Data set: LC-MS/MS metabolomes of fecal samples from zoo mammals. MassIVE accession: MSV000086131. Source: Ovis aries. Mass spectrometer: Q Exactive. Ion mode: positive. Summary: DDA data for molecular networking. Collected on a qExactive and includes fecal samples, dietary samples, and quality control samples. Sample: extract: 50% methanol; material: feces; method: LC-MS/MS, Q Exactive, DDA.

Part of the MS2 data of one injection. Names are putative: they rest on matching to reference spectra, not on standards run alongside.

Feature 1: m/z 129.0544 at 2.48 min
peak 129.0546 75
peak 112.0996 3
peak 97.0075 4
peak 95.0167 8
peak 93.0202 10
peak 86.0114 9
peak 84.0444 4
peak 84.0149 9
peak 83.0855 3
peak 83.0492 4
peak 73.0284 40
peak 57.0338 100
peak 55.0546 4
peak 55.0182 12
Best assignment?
Composition C6H9O3+; not identified further. Confidence 0.99.
Peak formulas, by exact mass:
- 129.0546 = C6H9O3+ precursor
- 73.0284 = C3H5O2+ (loss of C3H4O)
- 57.0338 = C3H5O+ (loss of C3H4O2)
- 55.0546 = C4H7+ (loss of C2H2O3)
- 55.0182 = C3H3O+ (loss of C3H6O2)

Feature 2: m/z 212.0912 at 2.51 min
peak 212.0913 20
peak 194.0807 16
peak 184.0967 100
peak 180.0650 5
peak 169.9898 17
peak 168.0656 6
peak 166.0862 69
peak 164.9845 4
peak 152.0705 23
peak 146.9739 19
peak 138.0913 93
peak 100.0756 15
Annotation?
Composition C10H14NO4+; not identified further. Confidence 1.00.
Peak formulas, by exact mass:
- 212.0913 = C10H14NO4+ precursor
- 194.0807 = C10H12NO3+ (loss of H2O)
- 184.0967 = C9H14NO3+ (loss of CO)
- 180.0650 = C9H10NO3+ (loss of CH4O)
- 168.0656 = C8H10NO3+ (loss of C2H4O)
- 166.0862 = C9H12NO2+ (loss of CH2O2)
- 152.0705 = C8H10NO2+ (loss of C2H4O2)
- 138.0913 = C8H12NO+ (loss of C2H2O3)
- 100.0756 = C5H10NO+

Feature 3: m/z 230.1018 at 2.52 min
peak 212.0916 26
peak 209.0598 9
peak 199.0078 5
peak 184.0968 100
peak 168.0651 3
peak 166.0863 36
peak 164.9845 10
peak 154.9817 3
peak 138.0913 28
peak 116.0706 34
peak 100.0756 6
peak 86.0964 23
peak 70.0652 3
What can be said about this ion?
Likely formula C10H15NO5 ([M+H]+, ion C10H16NO5+). Confidence 0.94.
Peak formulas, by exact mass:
- 212.0916 = C10H14NO4+ (loss of H2O)
- 184.0968 = C9H14NO3+ (loss of CH2O2)
- 166.0863 = C9H12NO2+ (loss of CH2O2 + H2O)
- 138.0913 = C8H12NO+ (loss of C2H4O4)
- 116.0706 = C5H10NO2+
- 100.0756 = C5H10NO+
- 86.0964 = C5H12N+

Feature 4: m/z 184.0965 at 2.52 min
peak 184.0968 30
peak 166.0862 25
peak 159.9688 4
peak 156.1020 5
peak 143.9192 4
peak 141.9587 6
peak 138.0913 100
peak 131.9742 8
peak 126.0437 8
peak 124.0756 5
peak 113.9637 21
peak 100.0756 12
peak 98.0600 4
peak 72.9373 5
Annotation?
Composition C9H14NO3+; not identified further. Confidence 0.99.
Peak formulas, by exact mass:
- 184.0968 = C9H14NO3+ precursor
- 166.0862 = C9H12NO2+ (loss of H2O)
- 156.1020 = C8H14NO2+ (loss of CO)
- 138.0913 = C8H12NO+ (loss of CH2O2)
- 124.0756 = C7H10NO+ (loss of C2H4O2)
- 100.0756 = C5H10NO+ (loss of C4H4O2)
- 98.0600 = C5H8NO+ (loss of C4H6O2)

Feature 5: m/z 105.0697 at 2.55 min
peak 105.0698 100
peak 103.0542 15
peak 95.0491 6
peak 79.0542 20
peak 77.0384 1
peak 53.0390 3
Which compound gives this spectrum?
Composition C8H9+; not identified further. Confidence 1.00.
Peak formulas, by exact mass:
- 105.0698 = C8H9+ precursor
- 79.0542 = C6H7+ (loss of C2H2)
- 53.0390 = C4H5+ (loss of C4H4)

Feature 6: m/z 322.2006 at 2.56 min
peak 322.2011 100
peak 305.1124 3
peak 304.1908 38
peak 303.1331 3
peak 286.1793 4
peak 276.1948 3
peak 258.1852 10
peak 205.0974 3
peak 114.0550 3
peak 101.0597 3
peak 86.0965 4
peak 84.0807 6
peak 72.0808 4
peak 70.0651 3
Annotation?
Likely formula C18H27NO4 ([M+H]+, ion C18H28NO4+). Confidence 0.72.
Peak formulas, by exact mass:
- 322.2011 = C18H28NO4+ precursor
- 304.1908 = C18H26NO3+ (loss of H2O)
- 286.1793 = C18H24NO2+ (loss of 2 H2O)
- 276.1948 = C17H26NO2+ (loss of CH2O2)
- 258.1852 = C17H24NO+ (loss of CH2O2 + H2O)
- 114.0550 = C5H8NO2+
- 101.0597 = C5H9O2+
- 86.0965 = C5H12N+
- 84.0807 = C5H10N+
- 72.0808 = C4H10N+
- 70.0651 = C4H8N+

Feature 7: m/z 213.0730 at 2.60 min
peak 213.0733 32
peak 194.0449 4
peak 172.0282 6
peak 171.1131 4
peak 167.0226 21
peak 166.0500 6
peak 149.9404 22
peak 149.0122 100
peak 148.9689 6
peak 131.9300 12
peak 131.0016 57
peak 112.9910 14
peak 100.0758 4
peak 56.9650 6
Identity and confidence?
Unknown.

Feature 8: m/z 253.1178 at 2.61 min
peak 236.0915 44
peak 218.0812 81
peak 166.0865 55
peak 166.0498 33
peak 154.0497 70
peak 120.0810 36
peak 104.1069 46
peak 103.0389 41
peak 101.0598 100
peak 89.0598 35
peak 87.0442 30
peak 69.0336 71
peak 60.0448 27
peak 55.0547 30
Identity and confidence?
Likely formula C12H13NO4 ([M+NH4]+, ion C12H17N2O4+). Confidence 0.84.
Peak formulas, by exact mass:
- 236.0915 = C12H14NO4+ (loss of NH3)
- 218.0812 = C12H12NO3+ (loss of H2O + NH3)
- 166.0865 = C9H12NO2+ (loss of C3H5NO2)
- 166.0498 = C8H8NO3+ (loss of C4H9NO)
- 154.0497 = C7H8NO3+ (loss of C5H9NO)
- 120.0810 = C8H10N+
- 103.0389 = C4H7O3+
- 101.0598 = C5H9O2+
- 89.0598 = C4H9O2+
- 87.0442 = C4H7O2+
- 69.0336 = C4H5O+
- 60.0448 = C2H6NO+
- 55.0547 = C4H7+

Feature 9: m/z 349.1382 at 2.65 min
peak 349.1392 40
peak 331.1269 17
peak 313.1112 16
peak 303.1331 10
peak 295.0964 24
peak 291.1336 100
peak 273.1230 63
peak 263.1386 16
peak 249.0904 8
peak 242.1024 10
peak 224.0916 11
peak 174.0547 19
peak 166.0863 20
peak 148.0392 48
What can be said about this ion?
Best ion formula, uncertain: C17H21N2O6+. Confidence 0.86.
Peak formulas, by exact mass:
- 349.1392 = C17H21N2O6+ precursor
- 303.1331 = C16H19N2O4+ (loss of CH2O2)
- 291.1336 = C15H19N2O4+ (loss of C2H2O2)
- 273.1230 = C15H17N2O3+ (loss of C2H4O3)
- 263.1386 = C14H19N2O3+ (loss of C3H2O3)
- 242.1024 = C11H16NO5+
- 224.0916 = C11H14NO4+
- 174.0547 = C10H8NO2+
- 166.0863 = C9H12NO2+
- 148.0392 = C8H6NO2+

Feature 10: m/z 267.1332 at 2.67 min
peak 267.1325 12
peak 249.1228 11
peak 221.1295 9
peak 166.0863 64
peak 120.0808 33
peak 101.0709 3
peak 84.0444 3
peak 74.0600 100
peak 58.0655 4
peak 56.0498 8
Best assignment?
C13H18N2O4, seen as [M+H]+. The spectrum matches H-Thr-Phe-OH, CC(O)C(N)C(=O)NC(Cc1ccccc1)C(=O)O (MSI level 2). Belongs to Carboxylic acids and derivatives.
Peak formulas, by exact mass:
- 267.1325 = C13H19N2O4+ precursor
- 249.1228 = C13H17N2O3+ (loss of H2O)
- 166.0863 = C9H12NO2+ (*NC(Cc1ccccc1)C(=O)O)
- 120.0808 = C8H10N+ phenylalanine immonium
- 101.0709 = C4H9N2O+
- 84.0444 = C4H6NO+
- 74.0600 = C3H8NO+
- 58.0655 = C3H8N+
- 56.0498 = C3H6N+

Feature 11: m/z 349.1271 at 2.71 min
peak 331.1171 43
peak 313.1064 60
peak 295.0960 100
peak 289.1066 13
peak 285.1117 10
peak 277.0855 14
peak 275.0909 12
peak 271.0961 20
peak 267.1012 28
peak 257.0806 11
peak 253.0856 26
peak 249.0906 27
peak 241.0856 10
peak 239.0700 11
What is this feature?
Composition C18H21O7+; not identified further. Confidence 1.00.
Peak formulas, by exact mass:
- 331.1171 = C18H19O6+ (loss of H2O)
- 313.1064 = C18H17O5+ (loss of 2 H2O)
- 295.0960 = C18H15O4+ (loss of 3 H2O)
- 289.1066 = C16H17O5+ (loss of C2H4O2)
- 285.1117 = C17H17O4+ (loss of CH2O2 + H2O)
- 277.0855 = C18H13O3+ (loss of H8O4)
- 275.0909 = C15H15O5+ (loss of C3H6O2)
- 271.0961 = C16H15O4+ (loss of C2H6O3)
- 267.1012 = C17H15O3+ (loss of CH6O4)
- 257.0806 = C15H13O4+ (loss of C3H8O3)
- 253.0856 = C16H13O3+ (loss of C2H8O4)
- 249.0906 = C17H13O2+
- 241.0856 = C15H13O3+
- 239.0700 = C15H11O3+

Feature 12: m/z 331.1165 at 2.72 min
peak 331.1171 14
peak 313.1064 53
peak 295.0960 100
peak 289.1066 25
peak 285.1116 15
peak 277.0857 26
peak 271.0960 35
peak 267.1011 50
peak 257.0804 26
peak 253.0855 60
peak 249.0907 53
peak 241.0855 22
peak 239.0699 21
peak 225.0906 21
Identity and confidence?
Composition C18H19O6+; not identified further. Confidence 1.00.
Peak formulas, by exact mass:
- 331.1171 = C18H19O6+ precursor
- 313.1064 = C18H17O5+ (loss of H2O)
- 295.0960 = C18H15O4+ (loss of 2 H2O)
- 289.1066 = C16H17O5+ (loss of C2H2O)
- 285.1116 = C17H17O4+ (loss of CH2O2)
- 277.0857 = C18H13O3+ (loss of 3 H2O)
- 271.0960 = C16H15O4+ (loss of C2H4O2)
- 267.1011 = C17H15O3+ (loss of CH2O2 + H2O)
- 257.0804 = C15H13O4+ (loss of C3H6O2)
- 253.0855 = C16H13O3+ (loss of C2H6O3)
- 249.0907 = C17H13O2+ (loss of CH6O4)
- 241.0855 = C15H13O3+ (loss of C3H6O3)
- 239.0699 = C15H11O3+ (loss of C3H8O3)
- 225.0906 = C15H13O2+

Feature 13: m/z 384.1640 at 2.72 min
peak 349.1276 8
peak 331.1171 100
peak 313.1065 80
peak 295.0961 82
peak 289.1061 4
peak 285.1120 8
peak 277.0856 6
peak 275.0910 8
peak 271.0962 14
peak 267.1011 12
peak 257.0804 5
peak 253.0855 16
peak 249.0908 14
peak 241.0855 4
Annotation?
Likely formula C18H22O8 ([M+NH4]+, ion C18H26NO8+). Confidence 0.98.
Chance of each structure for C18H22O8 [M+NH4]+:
- 3-[2,3,4-tris(2-carboxyethyl)phenyl]propanoic acid, O=C(O)CCc1ccc(CCC(=O)O)c(CCC(=O)O)c1CCC(=O)O (0.07)
- OCc1c(-c2c(CO)c(CO)c(CO)c(CO)c2CO)ccc(O)c1O (0.04)
- none of these (0.89)
Peak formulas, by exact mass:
- 349.1276 = C18H21O7+ (loss of H2O + NH3)
- 331.1171 = C18H19O6+ (loss of 2 H2O + NH3)
- 313.1065 = C18H17O5+ (loss of H9NO3)
- 295.0961 = C18H15O4+ (loss of H11NO4)
- 289.1061 = C16H17O5+ (loss of C2H9NO3)
- 285.1120 = C17H17O4+ (loss of CH9NO4)
- 275.0910 = C15H15O5+
- 271.0962 = C16H15O4+
- 267.1011 = C17H15O3+
- 257.0804 = C15H13O4+
- 253.0855 = C16H13O3+
- 249.0908 = C17H13O2+
- 241.0855 = C15H13O3+

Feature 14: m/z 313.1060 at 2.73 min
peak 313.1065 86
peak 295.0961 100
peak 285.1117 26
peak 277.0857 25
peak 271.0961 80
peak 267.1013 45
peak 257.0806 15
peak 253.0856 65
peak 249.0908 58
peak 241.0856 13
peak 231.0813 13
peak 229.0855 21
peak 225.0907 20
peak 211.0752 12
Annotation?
Composition C18H17O5+; not identified further. Confidence 1.00.
Peak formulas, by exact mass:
- 313.1065 = C18H17O5+ precursor
- 295.0961 = C18H15O4+ (loss of H2O)
- 285.1117 = C17H17O4+ (loss of CO)
- 277.0857 = C18H13O3+ (loss of 2 H2O)
- 271.0961 = C16H15O4+ (loss of C2H2O)
- 267.1013 = C17H15O3+ (loss of CH2O2)
- 257.0806 = C15H13O4+ (loss of C3H4O)
- 253.0856 = C16H13O3+ (loss of C2H4O2)
- 249.0908 = C17H13O2+ (loss of CH2O2 + H2O)
- 241.0856 = C15H13O3+ (loss of C3H4O2)
- 231.0813 = C17H11O+ (loss of CH6O4)
- 229.0855 = C14H13O3+ (loss of C4H4O2)
- 225.0907 = C15H13O2+ (loss of C3H4O3)
- 211.0752 = C14H11O2+

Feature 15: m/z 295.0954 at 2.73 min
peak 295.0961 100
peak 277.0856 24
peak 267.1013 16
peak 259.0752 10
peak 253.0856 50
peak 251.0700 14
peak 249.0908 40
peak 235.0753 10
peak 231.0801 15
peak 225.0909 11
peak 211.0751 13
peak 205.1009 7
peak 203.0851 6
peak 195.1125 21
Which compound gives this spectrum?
Composition C18H15O4+; not identified further. Confidence 1.00. Possibly an in-source product of 11.
Peak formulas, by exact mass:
- 295.0961 = C18H15O4+ precursor
- 277.0856 = C18H13O3+ (loss of H2O)
- 267.1013 = C17H15O3+ (loss of CO)
- 259.0752 = C18H11O2+ (loss of 2 H2O)
- 253.0856 = C16H13O3+ (loss of C2H2O)
- 251.0700 = C16H11O3+ (loss of C2H4O)
- 249.0908 = C17H13O2+ (loss of CH2O2)
- 235.0753 = C16H11O2+ (loss of C2H4O2)
- 231.0801 = C17H11O+ (loss of CH2O2 + H2O)
- 225.0909 = C15H13O2+ (loss of C3H2O2)
- 211.0751 = C14H11O2+ (loss of C4H4O2)
- 205.1009 = C16H13+ (loss of C2H2O4)
- 203.0851 = C16H11+ (loss of C2H4O4)

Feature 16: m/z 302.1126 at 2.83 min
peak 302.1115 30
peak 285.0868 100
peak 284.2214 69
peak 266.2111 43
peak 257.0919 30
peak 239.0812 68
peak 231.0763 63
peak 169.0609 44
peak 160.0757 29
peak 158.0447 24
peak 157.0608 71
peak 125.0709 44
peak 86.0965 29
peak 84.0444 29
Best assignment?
Composition C15H16N3O4+; not identified further. Confidence 0.99.
Peak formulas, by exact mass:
- 302.1115 = C15H16N3O4+ precursor
- 285.0868 = C15H13N2O4+ (loss of NH3)
- 257.0919 = C14H13N2O3+ (loss of CH3NO)
- 239.0812 = C14H11N2O2+ (loss of CH5NO2)
- 231.0763 = C12H11N2O3+ (loss of C3H5NO)
- 169.0609 = C7H9N2O3+
- 160.0757 = C10H10NO+
- 158.0447 = C6H8NO4+
- 157.0608 = C6H9N2O3+
- 125.0709 = C6H9N2O+
- 84.0444 = C4H6NO+

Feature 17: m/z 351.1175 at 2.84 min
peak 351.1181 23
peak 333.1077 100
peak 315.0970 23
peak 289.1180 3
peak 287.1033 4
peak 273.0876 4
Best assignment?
Composition C16H19N2O7+; not identified further. Confidence 0.99.
Peak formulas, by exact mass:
- 351.1181 = C16H19N2O7+ precursor
- 333.1077 = C16H17N2O6+ (loss of H2O)
- 315.0970 = C16H15N2O5+ (loss of 2 H2O)
- 287.1033 = C15H15N2O4+ (loss of CH2O2 + H2O)

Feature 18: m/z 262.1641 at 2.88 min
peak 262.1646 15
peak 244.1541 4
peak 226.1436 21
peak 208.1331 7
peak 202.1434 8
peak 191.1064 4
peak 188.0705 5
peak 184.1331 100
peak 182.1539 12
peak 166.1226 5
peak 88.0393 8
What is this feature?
Composition C12H24NO5+; not identified further. Confidence 1.00.
Peak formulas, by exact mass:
- 262.1646 = C12H24NO5+ precursor
- 226.1436 = C12H20NO3+ (loss of 2 H2O)
- 208.1331 = C12H18NO2+ (loss of 3 H2O)
- 202.1434 = C10H20NO3+ (loss of C2H4O2)
- 191.1064 = C12H15O2+ (loss of H9NO3)
- 184.1331 = C10H18NO2+ (loss of C2H6O3)
- 182.1539 = C11H20NO+ (loss of CH4O4)
- 166.1226 = C10H16NO+ (loss of C2H8O4)
- 88.0393 = C3H6NO2+

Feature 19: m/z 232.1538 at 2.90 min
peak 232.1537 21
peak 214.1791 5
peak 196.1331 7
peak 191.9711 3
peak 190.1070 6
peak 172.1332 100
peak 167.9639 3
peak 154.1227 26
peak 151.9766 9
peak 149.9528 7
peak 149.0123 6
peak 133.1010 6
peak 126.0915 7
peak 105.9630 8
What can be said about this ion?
Composition C11H22NO4+; not identified further. Confidence 1.00.
Peak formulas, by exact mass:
- 232.1537 = C11H22NO4+ precursor
- 196.1331 = C11H18NO2+ (loss of 2 H2O)
- 190.1070 = C8H16NO4+ (loss of C3H6)
- 172.1332 = C9H18NO2+ (loss of C2H4O2)
- 154.1227 = C9H16NO+ (loss of C2H6O3)
- 133.1010 = C10H13+ (loss of CH9NO4)
- 126.0915 = C7H12NO+

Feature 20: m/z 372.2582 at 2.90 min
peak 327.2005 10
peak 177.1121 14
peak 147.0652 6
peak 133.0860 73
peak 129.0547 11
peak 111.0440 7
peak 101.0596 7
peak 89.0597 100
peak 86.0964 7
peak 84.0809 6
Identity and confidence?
Likely formula C16H34O8 ([M+NH4]+, ion C16H38NO8+). Class: Organooxygen compounds. Confidence 0.95.
Chance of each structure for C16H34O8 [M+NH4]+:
- CCOCCOCCOCCOCCOCCOCCOCCO (0.30)
- none of these (0.70)
Peak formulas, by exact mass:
- 327.2005 = C14H31O8+ (loss of C2H7N)
- 177.1121 = C8H17O4+
- 147.0652 = C6H11O4+
- 133.0860 = C6H13O3+
- 129.0547 = C6H9O3+
- 111.0440 = C6H7O2+
- 101.0596 = C5H9O2+
- 89.0597 = C4H9O2+

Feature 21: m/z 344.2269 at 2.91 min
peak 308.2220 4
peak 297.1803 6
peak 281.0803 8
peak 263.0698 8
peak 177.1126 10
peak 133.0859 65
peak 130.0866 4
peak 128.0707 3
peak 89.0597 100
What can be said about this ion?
Best structure, with high confidence: heptaethylene glycol, OCCOCCOCCOCCOCCOCCOCCO (C14H30O8, [M+NH4]+). Confidence 0.92.
Chance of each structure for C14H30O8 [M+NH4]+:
- heptaethylene glycol, OCCOCCOCCOCCOCCOCCOCCO (0.92)
- none of these (0.08)
Peak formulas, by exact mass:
- 177.1126 = C8H17O4+ (*CCOCCOCCOCCO)
- 133.0859 = C6H13O3+ (*CCOCCOCCO)
- 89.0597 = C4H9O2+ (*CCOCCO)

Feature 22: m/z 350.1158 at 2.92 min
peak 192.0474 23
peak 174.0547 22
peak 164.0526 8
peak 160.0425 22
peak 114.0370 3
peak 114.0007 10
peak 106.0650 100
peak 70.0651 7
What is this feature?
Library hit: Ampicillin; C16H19N3O4S; [M+H]+; CC1(C)SC2C(N=C(O)C(N)c3ccccc3)C(=O)N2C1C(=O)O.
Peak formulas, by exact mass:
- 192.0474 = C10H10NOS+
- 174.0547 = C10H8NO2+
- 164.0526 = C9H10NS+
- 160.0425 = C6H10NO2S+
- 114.0370 = C5H8NS+
- 114.0007 = C4H4NOS+
- 106.0650 = C7H8N+ (*C(N)c1ccccc1)
- 70.0651 = C4H8N+

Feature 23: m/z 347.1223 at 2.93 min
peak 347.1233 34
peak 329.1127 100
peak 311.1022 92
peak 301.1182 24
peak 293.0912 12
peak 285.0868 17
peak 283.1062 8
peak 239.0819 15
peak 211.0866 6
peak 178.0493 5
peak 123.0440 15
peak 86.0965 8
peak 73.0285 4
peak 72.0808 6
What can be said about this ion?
Likely formula C17H18N2O6 ([M+H]+, ion C17H19N2O6+). Class: Harmala alkaloids. Confidence 0.96.
Chance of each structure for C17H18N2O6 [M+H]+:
- O=C(O)c1cc2c([nH]c3ccccc32)c(C(O)CC(O)C(O)CO)n1 (in silico) (0.13)
- O=C(O)C(O)CC(O)C(O)C(O)c1nccc2c1[nH]c1ccccc12 (in silico) (0.04)
- none of these (0.83)
Peak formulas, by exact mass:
- 347.1233 = C17H19N2O6+ precursor
- 329.1127 = C17H17N2O5+ (loss of H2O)
- 311.1022 = C17H15N2O4+ (loss of 2 H2O)
- 301.1182 = C16H17N2O4+ (loss of CH2O2)
- 293.0912 = C17H13N2O3+ (loss of 3 H2O)
- 285.0868 = C15H13N2O4+ (loss of C2H6O2)
- 239.0819 = C14H11N2O2+
- 211.0866 = C13H11N2O+
- 178.0493 = C9H8NO3+
- 123.0440 = C7H7O2+
- 86.0965 = C5H12N+
- 73.0285 = C3H5O2+
- 72.0808 = C4H10N+

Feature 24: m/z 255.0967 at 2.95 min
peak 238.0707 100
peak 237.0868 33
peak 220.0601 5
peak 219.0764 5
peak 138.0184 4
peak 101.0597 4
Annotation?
Composition C11H15N2O5+; not identified further. Confidence 1.00.
Peak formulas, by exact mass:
- 238.0707 = C11H12NO5+ (loss of NH3)
- 237.0868 = C11H13N2O4+ (loss of H2O)
- 220.0601 = C11H10NO4+ (loss of H2O + NH3)
- 219.0764 = C11H11N2O3+ (loss of 2 H2O)
- 138.0184 = C6H4NO3+

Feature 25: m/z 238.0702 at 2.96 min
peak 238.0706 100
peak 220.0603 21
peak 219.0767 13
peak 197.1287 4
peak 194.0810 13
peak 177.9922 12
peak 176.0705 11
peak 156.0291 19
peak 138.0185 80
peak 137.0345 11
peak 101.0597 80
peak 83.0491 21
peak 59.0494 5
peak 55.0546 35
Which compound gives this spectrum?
Best ion formula, uncertain: C11H12NO5+. Confidence 0.81.
Peak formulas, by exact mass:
- 238.0706 = C11H12NO5+ precursor
- 220.0603 = C11H10NO4+ (loss of H2O)
- 194.0810 = C10H12NO3+ (loss of CO2)
- 176.0705 = C10H10NO2+ (loss of CH2O3)
- 156.0291 = C6H6NO4+ (loss of C5H6O)
- 138.0185 = C6H4NO3+
- 101.0597 = C5H9O2+
- 83.0491 = C5H7O+
- 59.0494 = C3H7O+
- 55.0546 = C4H7+

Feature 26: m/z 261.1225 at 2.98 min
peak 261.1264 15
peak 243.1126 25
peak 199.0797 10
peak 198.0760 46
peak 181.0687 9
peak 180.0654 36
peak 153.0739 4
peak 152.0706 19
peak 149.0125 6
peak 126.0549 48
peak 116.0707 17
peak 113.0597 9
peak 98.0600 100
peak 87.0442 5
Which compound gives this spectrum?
Composition C14H17N2O3+; not identified further. Confidence 0.93.
Peak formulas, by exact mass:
- 261.1264 = C14H17N2O3+ precursor
- 243.1126 = C14H15N2O2+ (loss of H2O)
- 180.0654 = C9H10NO3+ (loss of C5H7N)
- 152.0706 = C8H10NO2+
- 126.0549 = C6H8NO2+
- 116.0707 = C5H10NO2+
- 113.0597 = C6H9O2+
- 98.0600 = C5H8NO+
- 87.0442 = C4H7O2+

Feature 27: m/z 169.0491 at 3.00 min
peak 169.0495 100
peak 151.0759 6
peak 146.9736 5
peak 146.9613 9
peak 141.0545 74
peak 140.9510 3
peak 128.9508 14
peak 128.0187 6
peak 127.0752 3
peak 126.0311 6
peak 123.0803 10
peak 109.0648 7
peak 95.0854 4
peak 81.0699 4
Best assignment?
Likely formula C8H8O4 ([M+H]+, ion C8H9O4+). Confidence 0.91.
Chance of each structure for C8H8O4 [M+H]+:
- 2,6-Dimethoxyquinone, COC1=CC(=O)C=C(OC)C1=O (0.11)
- 3-hydroxy-4-methoxy-6-oxocyclohexa-2,4-diene-1-carbaldehyde, COC1=CC(=O)C(C=O)C=C1O (0.05)
- (3-hydroxy-4-methoxyphenyl) formate, COc1ccc(OC=O)cc1O (0.03)
- none of these (0.81)
Peak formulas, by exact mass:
- 169.0495 = C8H9O4+ precursor
- 141.0545 = C7H9O3+ (loss of CO)
- 81.0699 = C6H9+ (loss of C2O4)

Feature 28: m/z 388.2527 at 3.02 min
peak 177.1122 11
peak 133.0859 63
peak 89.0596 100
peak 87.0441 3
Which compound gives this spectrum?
Best structure, with high confidence: Octaethylene glycol, OCCOCCOCCOCCOCCOCCOCCOCCO (C16H34O9, [M+NH4]+). Class: Organooxygen compounds. Confidence 0.91.
Chance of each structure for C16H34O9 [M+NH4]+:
- Octaethylene glycol, OCCOCCOCCOCCOCCOCCOCCOCCO (0.91)
- none of these (0.09)
Peak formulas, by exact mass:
- 177.1122 = C8H17O4+ (*CCOCCOCCOCCO)
- 133.0859 = C6H13O3+ (*CCOCCOCCO)
- 89.0596 = C4H9O2+ (*CCOCCO)

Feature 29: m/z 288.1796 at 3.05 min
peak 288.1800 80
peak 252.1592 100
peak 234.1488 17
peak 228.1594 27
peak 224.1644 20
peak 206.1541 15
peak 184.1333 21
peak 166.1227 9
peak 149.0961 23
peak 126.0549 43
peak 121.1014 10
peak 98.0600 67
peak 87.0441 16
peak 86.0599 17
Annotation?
Likely formula C14H25NO5 ([M+H]+, ion C14H26NO5+). Confidence 0.94.
Peak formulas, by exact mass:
- 288.1800 = C14H26NO5+ precursor
- 252.1592 = C14H22NO3+ (loss of 2 H2O)
- 234.1488 = C14H20NO2+ (loss of 3 H2O)
- 228.1594 = C12H22NO3+ (loss of C2H4O2)
- 224.1644 = C13H22NO2+ (loss of CH2O2 + H2O)
- 206.1541 = C13H20NO+ (loss of CH6O4)
- 184.1333 = C10H18NO2+
- 166.1227 = C10H16NO+
- 149.0961 = C10H13O+
- 126.0549 = C6H8NO2+
- 121.1014 = C9H13+
- 98.0600 = C5H8NO+
- 87.0441 = C4H7O2+
- 86.0599 = C4H8NO+

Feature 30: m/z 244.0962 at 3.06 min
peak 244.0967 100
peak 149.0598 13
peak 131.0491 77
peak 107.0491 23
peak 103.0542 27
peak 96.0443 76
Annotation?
Composition C14H14NO3+; not identified further. Confidence 0.94.
Chance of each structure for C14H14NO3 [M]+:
- 2-(3-hydroxypyridin-1-ium-1-yl)-3-phenylpropanoate, O=C(O)C(Cc1ccccc1)[n+]1cccc(O)c1 (0.30)
- none of these (0.70)
Peak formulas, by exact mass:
- 244.0967 = C14H14NO3+ precursor
- 149.0598 = C9H9O2+ (loss of C5H5NO)
- 131.0491 = C9H7O+
- 107.0491 = C7H7O+
- 103.0542 = C8H7+
- 96.0443 = C5H6NO+

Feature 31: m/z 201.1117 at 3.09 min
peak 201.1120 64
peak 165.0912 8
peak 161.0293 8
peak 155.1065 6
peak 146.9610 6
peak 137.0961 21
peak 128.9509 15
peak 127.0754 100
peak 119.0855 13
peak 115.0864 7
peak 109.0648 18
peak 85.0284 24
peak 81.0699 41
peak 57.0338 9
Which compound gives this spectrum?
Composition C10H17O4+; not identified further. Confidence 0.99.
Peak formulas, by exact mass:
- 201.1120 = C10H17O4+ precursor
- 165.0912 = C10H13O2+ (loss of 2 H2O)
- 155.1065 = C9H15O2+ (loss of CH2O2)
- 137.0961 = C9H13O+ (loss of CH2O2 + H2O)
- 127.0754 = C7H11O2+ (loss of C3H6O2)
- 119.0855 = C9H11+ (loss of CH6O4)
- 109.0648 = C7H9O+ (loss of C3H8O3)
- 85.0284 = C4H5O2+
- 81.0699 = C6H9+
- 57.0338 = C3H5O+

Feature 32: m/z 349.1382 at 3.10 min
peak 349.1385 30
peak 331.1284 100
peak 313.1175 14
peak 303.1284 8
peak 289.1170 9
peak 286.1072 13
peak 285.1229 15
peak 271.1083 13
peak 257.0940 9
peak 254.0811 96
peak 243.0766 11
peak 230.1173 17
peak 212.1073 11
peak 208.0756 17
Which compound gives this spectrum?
Likely formula C17H20N2O6 ([M+H]+, ion C17H21N2O6+). Confidence 0.96.
Peak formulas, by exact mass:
- 349.1385 = C17H21N2O6+ precursor
- 331.1284 = C17H19N2O5+ (loss of H2O)
- 313.1175 = C17H17N2O4+ (loss of 2 H2O)
- 286.1072 = C16H16NO4+ (loss of CH5NO2)
- 285.1229 = C16H17N2O3+ (loss of CH2O2 + H2O)
- 271.1083 = C15H15N2O3+ (loss of C2H6O3)
- 254.0811 = C15H12NO3+ (loss of C2H9NO3)
- 243.0766 = C13H11N2O3+
- 230.1173 = C14H16NO2+
- 212.1073 = C14H14NO+
- 208.0756 = C14H10NO+

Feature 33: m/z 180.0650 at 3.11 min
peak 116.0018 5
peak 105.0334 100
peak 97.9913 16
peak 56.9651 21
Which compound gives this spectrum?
Composition C9H10NO3+; not identified further. Class: Benzene and substituted derivatives. Confidence 1.00.
Peak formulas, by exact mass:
- 105.0334 = C7H5O+ (loss of C2H5NO2)
